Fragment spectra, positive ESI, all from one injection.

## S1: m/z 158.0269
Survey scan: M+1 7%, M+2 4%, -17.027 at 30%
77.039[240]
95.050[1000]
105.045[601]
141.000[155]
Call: Neutral losses: H3N (ammonia) to 141.000. Diagnostic: 77.039 phenyl. Level 2: Benzenesulfonamide | C6H7NO2S | [M+H]+ | N=S(=O)(O)c1ccccc1 Isomers are not excluded. Elutes at 0.1 min. Collision energy 50.

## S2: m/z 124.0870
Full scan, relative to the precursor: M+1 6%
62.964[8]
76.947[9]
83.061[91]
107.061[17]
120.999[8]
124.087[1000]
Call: Ion formula C6H10N3+; adduct and structure open. (p = 1.00). Elutes at 0.1 min. Collision energy 50.

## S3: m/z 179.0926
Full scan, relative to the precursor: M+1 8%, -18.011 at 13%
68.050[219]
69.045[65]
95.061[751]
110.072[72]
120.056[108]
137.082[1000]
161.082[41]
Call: Main product ions: 137.082 C6H9N4+, 95.061 C5H7N2+, 68.050 C4H6N+. Ion C8H11N4O+, likely [M+H]+ of C8H10N4O; structure open. (p = 0.91). Elutes at 0.1 min. Collision energy 50.

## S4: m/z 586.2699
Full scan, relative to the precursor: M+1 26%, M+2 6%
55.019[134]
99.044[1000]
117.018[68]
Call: Ion formula probably C24H44NO15+. (p = 0.51). Elutes at 1.2 min. Collision energy 50.

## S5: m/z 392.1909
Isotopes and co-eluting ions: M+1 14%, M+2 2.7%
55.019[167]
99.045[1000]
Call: Main product ions: 99.045 C5H7O2+, 55.019 C3H3O+. Ion C17H30NO9+, likely [M+NH4]+ of C17H26O9; structure open. Likely class: Carboxylic acids and derivatives. (p = 0.95). Elutes at 1.2 min. Collision energy 50.
Possible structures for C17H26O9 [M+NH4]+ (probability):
  0.17 C=CC(=O)OCCOCCOCCOCCOC(=O)CCOC(=O)C=C (in silico)
  0.83 something else

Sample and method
MS platform: Q Exactive
Run details: run type: pooled QC; method: HILIC positive mode; material: Bacterial cells; chromatography: HILIC; SeQuant ZIC- pHILIC (150 x 2.1mm,5um)
Data set: Homarine catabolism: Ruegeria pomeroyi DSS-3 comparative metabolomics under homarine and glucose supported growth
Repository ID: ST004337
